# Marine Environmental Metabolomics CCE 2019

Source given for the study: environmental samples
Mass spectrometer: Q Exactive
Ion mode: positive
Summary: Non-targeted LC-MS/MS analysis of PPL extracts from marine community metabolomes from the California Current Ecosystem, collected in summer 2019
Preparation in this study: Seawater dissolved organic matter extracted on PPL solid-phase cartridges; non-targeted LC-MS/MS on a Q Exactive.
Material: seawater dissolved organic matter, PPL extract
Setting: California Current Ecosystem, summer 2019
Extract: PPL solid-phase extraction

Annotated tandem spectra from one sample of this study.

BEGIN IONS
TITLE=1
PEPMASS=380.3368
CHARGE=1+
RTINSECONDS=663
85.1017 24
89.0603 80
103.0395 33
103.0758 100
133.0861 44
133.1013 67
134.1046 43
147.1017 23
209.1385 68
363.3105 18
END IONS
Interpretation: Likely formula C20H42O5 ([M+NH4]+, ion C20H46NO5+). Class: Organooxygen compounds. Estimated probability 0.93.
Peak assignments: 85.1017 C6H13+; 103.0395 C4H7O3+; 103.0758 C5H11O2+; 147.1017 C7H15O3+; 209.1385 C9H21O5+; 363.3105 C20H43O5+
Candidates for C20H42O5 [M+NH4]+, with the chance of each: 1-[2-[2-[2-(2-methoxyethoxy)ethoxy]ethoxy]ethoxy]undecane, CCCCCCCCCCCOCCOCCOCCOCCOC: 0.06; 3,6,9,12-Tetraoxatetracosan-1-ol, CCCCCCCCCCCCOCCOCCOCCOCCO: 0.06; other: 0.88

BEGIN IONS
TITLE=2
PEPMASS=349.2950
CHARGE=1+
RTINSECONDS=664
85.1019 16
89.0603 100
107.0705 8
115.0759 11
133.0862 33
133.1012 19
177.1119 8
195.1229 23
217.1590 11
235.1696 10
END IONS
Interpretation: Likely formula C19H40O5 ([M+H]+, ion C19H41O5+). Class: Organooxygen compounds. Estimated probability 0.96.
Peak assignments: 85.1019 C6H13+; 107.0705 C4H11O3+; 115.0759 C6H11O2+; 195.1229 C8H19O5+
Candidates for C19H40O5 [M+H]+, with the chance of each: 2-[2-[2-(2-undecoxyethoxy)ethoxy]ethoxy]ethanol, CCCCCCCCCCCOCCOCCOCCOCCO: 0.47; other: 0.53

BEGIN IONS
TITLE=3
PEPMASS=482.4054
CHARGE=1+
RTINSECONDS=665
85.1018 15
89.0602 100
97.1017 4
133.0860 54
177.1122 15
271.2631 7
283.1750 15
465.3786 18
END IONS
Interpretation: Likely formula C25H52O7 ([M+NH4]+, ion C25H56NO7+). Class: Organooxygen compounds. Estimated probability 0.99.
Peak assignments: 85.1018 C6H13+; 97.1017 C7H13+; 283.1750 C12H27O7+; 465.3786 C25H53O7+
Candidates for C25H52O7 [M+NH4]+, with the chance of each: CCCCCCCCCCCCCOCCOCCOCCOCCOCCOCCO: 0.30; CC(C)CCCCCCCCCCOCCOCCOCCOCCOCCOCCO: 0.09; other: 0.61
